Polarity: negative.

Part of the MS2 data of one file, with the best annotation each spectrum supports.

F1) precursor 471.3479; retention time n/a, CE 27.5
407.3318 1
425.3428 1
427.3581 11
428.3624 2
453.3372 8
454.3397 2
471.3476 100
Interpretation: The ion is C30H47O4-. Confidence 1.00.
Peak assignments: 471.3476 = C30H47O4- precursor; 453.3372 = C30H45O3-; 427.3581 = C29H47O2-; 425.3428 = C29H45O2-; 407.3318 = C29H43O-

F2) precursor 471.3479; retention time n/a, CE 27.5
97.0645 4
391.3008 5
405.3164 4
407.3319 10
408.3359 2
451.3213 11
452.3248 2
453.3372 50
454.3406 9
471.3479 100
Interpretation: The ion is C30H47O4-. Confidence 1.00.
Peak assignments: 471.3479 = C30H47O4- precursor; 453.3372 = C30H45O3-; 407.3319 = C29H43O-; 405.3164 = C29H41O-; 391.3008 = C28H39O-

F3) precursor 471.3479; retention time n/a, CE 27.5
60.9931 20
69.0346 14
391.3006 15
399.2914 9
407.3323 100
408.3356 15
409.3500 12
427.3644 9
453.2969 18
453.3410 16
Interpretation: The ion is C30H47O4-. Likely class: Prenol lipids. Confidence 1.00.
Peak assignments: 407.3323 = C29H43O-; 399.2914 = C26H39O3-; 391.3006 = C28H39O-; 69.0346 = C4H5O-; 60.9931 = CHO3-

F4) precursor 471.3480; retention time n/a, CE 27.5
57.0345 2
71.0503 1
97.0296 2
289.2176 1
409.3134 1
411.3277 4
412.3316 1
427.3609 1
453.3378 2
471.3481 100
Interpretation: The ion is C30H47O4-. Confidence 1.00.
Peak assignments: 471.3481 = C30H47O4- precursor; 453.3378 = C30H45O3-; 411.3277 = C28H43O2-; 289.2176 = C19H29O2-; 97.0296 = C5H5O2-; 71.0503 = C4H7O-; 57.0345 = C3H5O-

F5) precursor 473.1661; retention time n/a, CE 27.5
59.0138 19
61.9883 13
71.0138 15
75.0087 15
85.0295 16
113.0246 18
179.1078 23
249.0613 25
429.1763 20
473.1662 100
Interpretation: The ion is C21H29O12-. Confidence 1.00.
Peak assignments: 473.1662 = C21H29O12- precursor; 429.1763 = C20H29O10-; 249.0613 = C9H13O8-; 179.1078 = C11H15O2-; 113.0246 = C5H5O3-; 85.0295 = C4H5O2-; 75.0087 = C2H3O3-; 71.0138 = C3H3O2-; 59.0138 = C2H3O2-

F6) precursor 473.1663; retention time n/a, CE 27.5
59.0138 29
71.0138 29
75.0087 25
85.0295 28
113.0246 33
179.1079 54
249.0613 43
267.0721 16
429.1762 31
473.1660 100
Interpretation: C21H29O12-; most likely C21H30O12 as [M-H]-. No structure assigned. Confidence 0.99.
Peak assignments: 473.1660 = C21H29O12- precursor; 429.1762 = C20H29O10-; 267.0721 = C9H15O9-; 249.0613 = C9H13O8-; 179.1079 = C11H15O2-; 113.0246 = C5H5O3-; 85.0295 = C4H5O2-; 75.0087 = C2H3O3-; 71.0138 = C3H3O2-; 59.0138 = C2H3O2-

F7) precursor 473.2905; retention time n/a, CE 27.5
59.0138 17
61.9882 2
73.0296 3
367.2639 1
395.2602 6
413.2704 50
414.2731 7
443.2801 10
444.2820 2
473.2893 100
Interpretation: The ion is C28H41O6-. Confidence 0.99.
Peak assignments: 473.2893 = C28H41O6- precursor; 443.2801 = C27H39O5-; 413.2704 = C26H37O4-; 395.2602 = C26H35O3-; 73.0296 = C3H5O2-; 59.0138 = C2H3O2-

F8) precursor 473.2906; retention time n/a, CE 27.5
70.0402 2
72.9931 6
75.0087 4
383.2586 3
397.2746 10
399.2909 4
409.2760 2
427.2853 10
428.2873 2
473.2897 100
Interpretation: The ion is C28H41O6-. Confidence 0.99.
Peak assignments: 473.2897 = C28H41O6- precursor; 427.2853 = C27H39O4-; 409.2760 = C27H37O3-; 399.2909 = C26H39O3-; 397.2746 = C26H37O3-; 383.2586 = C25H35O3-; 75.0087 = C2H3O3-; 72.9931 = C2HO3-

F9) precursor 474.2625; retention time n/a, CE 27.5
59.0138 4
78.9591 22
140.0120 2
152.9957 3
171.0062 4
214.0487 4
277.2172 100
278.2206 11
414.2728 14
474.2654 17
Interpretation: lysophosphatidylethanolamine; LPE 18:3; C23H42NO7P; [M-H]-.
Peak assignments: 474.2654 = C23H41NO7P- precursor; 277.2172 = C18H29O2-; 171.0062 = C3H8O6P-; 78.9591 = O3P-; 59.0138 = C2H3O2-

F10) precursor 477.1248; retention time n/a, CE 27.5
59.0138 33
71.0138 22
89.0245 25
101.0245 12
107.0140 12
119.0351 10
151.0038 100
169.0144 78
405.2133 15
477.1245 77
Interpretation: The ion is C19H25O14-. Confidence 0.94.
Peak assignments: 477.1245 = C19H25O14- precursor; 169.0144 = C7H5O5-; 119.0351 = C4H7O4-; 101.0245 = C4H5O3-; 89.0245 = C3H5O3-; 71.0138 = C3H3O2-; 59.0138 = C2H3O2-

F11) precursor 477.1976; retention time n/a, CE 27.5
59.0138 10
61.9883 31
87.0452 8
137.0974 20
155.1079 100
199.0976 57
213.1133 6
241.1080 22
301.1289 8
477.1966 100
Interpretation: The ion is C21H33O12-. Confidence 0.99.
Peak assignments: 477.1966 = C21H33O12- precursor; 301.1289 = C14H21O7-; 241.1080 = C12H17O5-; 213.1133 = C11H17O4-; 199.0976 = C10H15O4-; 155.1079 = C9H15O2-; 137.0974 = C9H13O-; 87.0452 = C4H7O2-; 59.0138 = C2H3O2-

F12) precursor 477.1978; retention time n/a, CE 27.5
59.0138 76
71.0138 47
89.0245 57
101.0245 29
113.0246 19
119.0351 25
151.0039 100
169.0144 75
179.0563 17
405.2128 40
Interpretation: The ion is C21H33O12-. Confidence 1.00.
Peak assignments: 405.2128 = C19H33O9-; 179.0563 = C6H11O6-; 169.0144 = C7H5O5-; 119.0351 = C4H7O4-; 113.0246 = C5H5O3-; 101.0245 = C4H5O3-; 89.0245 = C3H5O3-; 71.0138 = C3H3O2-; 59.0138 = C2H3O2-

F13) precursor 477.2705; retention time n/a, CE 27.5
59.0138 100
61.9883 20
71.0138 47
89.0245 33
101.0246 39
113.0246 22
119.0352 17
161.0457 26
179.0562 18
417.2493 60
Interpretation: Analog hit: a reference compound | CC(O)C=CC1C(C)C(OC2OC(CO)C(O)C(O)C2O)C(O)CC1(C)C | [M+CH3COO]- | delta +28.0313 | +C2H4. That gives C21H38O8 ([M+CH3COO]-). The link is tentative.
Peak assignments: 417.2493 = C21H37O8-; 161.0457 = C6H9O5-; 113.0246 = C5H5O3-; 101.0246 = C4H5O3-; 89.0245 = C3H5O3-; 71.0138 = C3H3O2-; 59.0138 = C2H3O2-

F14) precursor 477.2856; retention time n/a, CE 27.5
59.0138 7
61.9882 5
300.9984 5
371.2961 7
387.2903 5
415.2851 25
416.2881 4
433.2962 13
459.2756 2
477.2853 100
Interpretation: The ion is C27H41O7-. Confidence 0.98.
Peak assignments: 477.2853 = C27H41O7- precursor; 459.2756 = C27H39O6-; 433.2962 = C26H41O5-; 415.2851 = C26H39O4-; 387.2903 = C25H39O3-; 371.2961 = C25H39O2-; 59.0138 = C2H3O2-

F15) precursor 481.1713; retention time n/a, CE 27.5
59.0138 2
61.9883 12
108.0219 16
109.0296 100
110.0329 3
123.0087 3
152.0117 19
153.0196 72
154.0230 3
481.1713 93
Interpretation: The ion is C23H29O11-. Confidence 0.99.
Peak assignments: 481.1713 = C23H29O11- precursor; 153.0196 = C7H5O4-; 152.0117 = C7H4O4-•; 109.0296 = C6H5O2-; 108.0219 = C6H4O2-•

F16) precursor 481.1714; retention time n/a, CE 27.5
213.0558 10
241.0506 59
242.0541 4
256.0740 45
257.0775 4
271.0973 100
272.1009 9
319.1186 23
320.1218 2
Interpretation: C23H29O11-; most likely C23H30O11 as [M-H]-. No structure assigned. Confidence 0.92.
Candidates for C23H30O11 [M-H]-, with the chance of each: COc1cc(C(CO)C(O)c2ccc(OC3OC(CO)C(O)C(O)C3O)c(OC)c2)ccc1O, p=0.19; COc1cc(C(O)C(CO)c2ccc(OC3OC(CO)C(O)C(O)C3O)c(OC)c2)ccc1O (in silico), p=0.07; other, p=0.74
Peak assignments: 319.1186 = C17H19O6-; 271.0973 = C16H15O4-; 256.0740 = C15H12O4-•; 241.0506 = C14H9O4-; 213.0558 = C13H9O3-

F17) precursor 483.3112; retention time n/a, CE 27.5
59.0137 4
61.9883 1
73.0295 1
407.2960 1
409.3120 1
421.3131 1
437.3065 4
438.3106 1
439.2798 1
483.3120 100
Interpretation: The ion is C30H43O5-. Confidence 0.99.
Peak assignments: 483.3120 = C30H43O5- precursor; 437.3065 = C29H41O3-; 421.3131 = C29H41O2-; 409.3120 = C28H41O2-; 407.2960 = C28H39O2-; 73.0295 = C3H5O2-; 59.0137 = C2H3O2-

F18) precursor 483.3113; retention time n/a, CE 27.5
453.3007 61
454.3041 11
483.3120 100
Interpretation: The ion is C30H43O5-. Confidence 0.99.
Peak assignments: 483.3120 = C30H43O5- precursor; 453.3007 = C29H41O4-

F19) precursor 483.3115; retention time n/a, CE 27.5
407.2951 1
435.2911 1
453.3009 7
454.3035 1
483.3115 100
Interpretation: The ion is C30H43O5-. Confidence 0.99.
Peak assignments: 483.3115 = C30H43O5- precursor; 453.3009 = C29H41O4-; 435.2911 = C29H39O3-; 407.2951 = C28H39O2-

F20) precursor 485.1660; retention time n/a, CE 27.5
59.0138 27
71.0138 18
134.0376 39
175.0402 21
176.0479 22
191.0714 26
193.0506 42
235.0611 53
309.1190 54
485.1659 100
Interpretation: C22H29O12-; most likely C22H30O12 as [M-H]-. No structure assigned. Confidence 0.99.
Peak assignments: 485.1659 = C22H29O12- precursor; 309.1190 = C12H21O9-; 235.0611 = C12H11O5-; 193.0506 = C10H9O4-; 191.0714 = C11H11O3-; 176.0479 = C10H8O3-•; 175.0402 = C10H7O3-; 134.0376 = C8H6O2-•; 71.0138 = C3H3O2-; 59.0138 = C2H3O2-

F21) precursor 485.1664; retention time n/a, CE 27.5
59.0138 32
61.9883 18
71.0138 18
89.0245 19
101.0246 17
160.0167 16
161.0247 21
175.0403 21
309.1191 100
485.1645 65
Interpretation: The ion is C22H29O12-. Confidence 1.00.
Peak assignments: 485.1645 = C22H29O12- precursor; 309.1191 = C12H21O9-; 175.0403 = C10H7O3-; 161.0247 = C9H5O3-; 101.0246 = C4H5O3-; 89.0245 = C3H5O3-; 71.0138 = C3H3O2-; 59.0138 = C2H3O2-

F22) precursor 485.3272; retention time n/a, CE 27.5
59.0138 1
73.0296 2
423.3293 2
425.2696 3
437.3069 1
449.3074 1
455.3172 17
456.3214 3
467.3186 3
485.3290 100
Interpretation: The ion is C30H45O5-. Confidence 1.00.
Peak assignments: 485.3290 = C30H45O5- precursor; 467.3186 = C30H43O4-; 455.3172 = C29H43O4-; 449.3074 = C30H41O3-; 437.3069 = C29H41O3-; 425.2696 = C27H37O4-; 73.0296 = C3H5O2-; 59.0138 = C2H3O2-

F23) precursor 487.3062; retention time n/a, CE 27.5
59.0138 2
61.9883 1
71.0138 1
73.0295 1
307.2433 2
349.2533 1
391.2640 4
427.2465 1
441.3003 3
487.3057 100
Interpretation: The ion is C29H43O6-. Confidence 0.93.
Peak assignments: 487.3057 = C29H43O6- precursor; 441.3003 = C28H41O4-; 391.2640 = C27H35O2-; 349.2533 = C25H33O-; 307.2433 = C23H31-; 73.0295 = C3H5O2-; 71.0138 = C3H3O2-; 59.0138 = C2H3O2-

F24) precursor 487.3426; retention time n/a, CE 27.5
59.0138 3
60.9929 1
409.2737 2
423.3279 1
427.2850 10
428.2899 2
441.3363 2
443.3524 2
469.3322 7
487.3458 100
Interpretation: The ion is C30H47O5-. Confidence 1.00.
Peak assignments: 487.3458 = C30H47O5- precursor; 469.3322 = C30H45O4-; 443.3524 = C29H47O3-; 441.3363 = C29H45O3-; 427.2850 = C27H39O4-; 423.3279 = C29H43O2-; 409.2737 = C27H37O3-; 60.9929 = CHO3-; 59.0138 = C2H3O2-

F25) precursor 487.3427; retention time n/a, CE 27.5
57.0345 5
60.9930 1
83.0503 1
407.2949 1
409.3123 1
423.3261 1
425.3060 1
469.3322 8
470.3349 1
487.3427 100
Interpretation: The ion is C30H47O5-. Likely class: Prenol lipids. Confidence 1.00.
Peak assignments: 487.3427 = C30H47O5- precursor; 469.3322 = C30H45O4-; 425.3060 = C28H41O3-; 423.3261 = C29H43O2-; 409.3123 = C28H41O2-; 407.2949 = C28H39O2-; 83.0503 = C5H7O-; 60.9930 = CHO3-; 57.0345 = C3H5O-

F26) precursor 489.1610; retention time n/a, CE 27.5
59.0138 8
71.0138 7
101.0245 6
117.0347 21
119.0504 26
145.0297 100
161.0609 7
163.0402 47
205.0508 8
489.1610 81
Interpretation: The ion is C21H29O13-. Likely class: Fatty Acyls. Confidence 1.00.
Peak assignments: 489.1610 = C21H29O13- precursor; 205.0508 = C11H9O4-; 163.0402 = C9H7O3-; 161.0609 = C10H9O2-; 145.0297 = C9H5O2-; 119.0504 = C8H7O-; 117.0347 = C8H5O-; 101.0245 = C4H5O3-; 71.0138 = C3H3O2-; 59.0138 = C2H3O2-

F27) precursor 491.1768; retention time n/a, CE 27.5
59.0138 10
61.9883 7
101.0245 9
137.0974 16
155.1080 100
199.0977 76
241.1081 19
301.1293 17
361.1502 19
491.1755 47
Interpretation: Tentative composition C21H31O13-. Confidence 0.83.
Peak assignments: 491.1755 = C21H31O13- precursor; 361.1502 = C16H25O9-; 301.1293 = C14H21O7-; 241.1081 = C12H17O5-; 199.0977 = C10H15O4-; 155.1080 = C9H15O2-; 137.0974 = C9H13O-; 101.0245 = C4H5O3-; 59.0138 = C2H3O2-

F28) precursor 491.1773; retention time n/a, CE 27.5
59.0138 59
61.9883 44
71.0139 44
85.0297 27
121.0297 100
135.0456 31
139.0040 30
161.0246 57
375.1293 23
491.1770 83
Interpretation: The ion is C21H31O13-. Confidence 0.91.
Peak assignments: 491.1770 = C21H31O13- precursor; 375.1293 = C16H23O10-; 161.0246 = C9H5O3-; 135.0456 = C8H7O2-; 121.0297 = C7H5O2-; 85.0297 = C4H5O2-; 71.0139 = C3H3O2-; 59.0138 = C2H3O2-

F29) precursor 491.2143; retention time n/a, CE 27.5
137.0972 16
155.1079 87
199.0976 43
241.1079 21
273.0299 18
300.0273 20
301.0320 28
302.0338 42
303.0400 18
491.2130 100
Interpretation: C22H35O12-; most likely C22H36O12 as [M-H]-. No structure assigned. Confidence 0.94.
Peak assignments: 491.2130 = C22H35O12- precursor; 241.1079 = C12H17O5-; 199.0976 = C10H15O4-; 155.1079 = C9H15O2-; 137.0972 = C9H13O-

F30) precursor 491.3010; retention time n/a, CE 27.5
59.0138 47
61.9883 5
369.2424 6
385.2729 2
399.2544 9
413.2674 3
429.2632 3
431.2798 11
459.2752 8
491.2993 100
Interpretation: The ion is C28H43O7-. Confidence 0.97.
Peak assignments: 491.2993 = C28H43O7- precursor; 459.2752 = C27H39O6-; 431.2798 = C26H39O5-; 399.2544 = C25H35O4-; 369.2424 = C24H33O3-; 59.0138 = C2H3O2-

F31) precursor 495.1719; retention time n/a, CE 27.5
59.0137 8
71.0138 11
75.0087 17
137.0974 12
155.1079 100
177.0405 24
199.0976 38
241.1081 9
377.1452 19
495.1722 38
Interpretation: C20H31O14-; most likely C20H32O14 as [M-H]-. No structure assigned. Confidence 0.94.
Peak assignments: 495.1722 = C20H31O14- precursor; 377.1452 = C16H25O10-; 241.1081 = C12H17O5-; 199.0976 = C10H15O4-; 177.0405 = C6H9O6-; 155.1079 = C9H15O2-; 137.0974 = C9H13O-; 75.0087 = C2H3O3-; 71.0138 = C3H3O2-; 59.0137 = C2H3O2-

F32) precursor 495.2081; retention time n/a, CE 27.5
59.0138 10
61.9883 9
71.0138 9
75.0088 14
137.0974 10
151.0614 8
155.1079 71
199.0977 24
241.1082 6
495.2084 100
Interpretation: The ion is C21H35O13-. Confidence 0.99.
Peak assignments: 495.2084 = C21H35O13- precursor; 241.1082 = C12H17O5-; 199.0977 = C10H15O4-; 155.1079 = C9H15O2-; 151.0614 = C5H11O5-; 137.0974 = C9H13O-; 75.0088 = C2H3O3-; 71.0138 = C3H3O2-; 59.0138 = C2H3O2-

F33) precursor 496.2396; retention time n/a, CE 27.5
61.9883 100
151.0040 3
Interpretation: Level 4: C21H38NO12-.

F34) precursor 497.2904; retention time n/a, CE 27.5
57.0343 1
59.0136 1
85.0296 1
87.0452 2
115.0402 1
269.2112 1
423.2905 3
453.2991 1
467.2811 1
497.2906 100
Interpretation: The ion is C30H41O6-. Confidence 0.99.
Peak assignments: 497.2906 = C30H41O6- precursor; 467.2811 = C29H39O5-; 423.2905 = C28H39O3-; 115.0402 = C5H7O3-; 87.0452 = C4H7O2-; 85.0296 = C4H5O2-; 59.0136 = C2H3O2-; 57.0343 = C3H5O-

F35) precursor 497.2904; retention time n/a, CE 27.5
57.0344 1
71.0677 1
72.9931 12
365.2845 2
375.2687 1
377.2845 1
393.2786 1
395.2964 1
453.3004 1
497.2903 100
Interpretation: The ion is C30H41O6-. Confidence 0.99.
Peak assignments: 497.2903 = C30H41O6- precursor; 453.3004 = C29H41O4-; 395.2964 = C27H39O2-; 377.2845 = C27H37O-; 375.2687 = C27H35O-; 365.2845 = C26H37O-; 72.9931 = C2HO3-; 57.0344 = C3H5O-

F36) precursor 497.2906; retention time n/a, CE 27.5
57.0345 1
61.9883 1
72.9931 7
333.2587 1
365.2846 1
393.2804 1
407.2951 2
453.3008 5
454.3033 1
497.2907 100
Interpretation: The ion is C30H41O6-. Confidence 0.99.
Peak assignments: 497.2907 = C30H41O6- precursor; 453.3008 = C29H41O4-; 407.2951 = C28H39O2-; 393.2804 = C27H37O2-; 365.2846 = C26H37O-; 333.2587 = C25H33-; 72.9931 = C2HO3-; 57.0345 = C3H5O-

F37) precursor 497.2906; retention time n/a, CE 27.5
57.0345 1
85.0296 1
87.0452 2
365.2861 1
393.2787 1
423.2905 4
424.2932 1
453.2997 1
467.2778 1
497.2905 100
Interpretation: The ion is C30H41O6-. Confidence 0.99.
Peak assignments: 497.2905 = C30H41O6- precursor; 453.2997 = C29H41O4-; 423.2905 = C28H39O3-; 393.2787 = C27H37O2-; 365.2861 = C26H37O-; 87.0452 = C4H7O2-; 85.0296 = C4H5O2-; 57.0345 = C3H5O-

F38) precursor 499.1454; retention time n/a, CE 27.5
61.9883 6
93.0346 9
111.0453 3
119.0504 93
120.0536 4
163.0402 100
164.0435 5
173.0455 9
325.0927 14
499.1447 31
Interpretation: C22H27O13-; most likely C22H28O13 as [M-H]-. No structure assigned. Confidence 1.00.
Peak assignments: 499.1447 = C22H27O13- precursor; 325.0927 = C15H17O8-; 173.0455 = C7H9O5-; 163.0402 = C9H7O3-; 119.0504 = C8H7O-; 93.0346 = C6H5O-
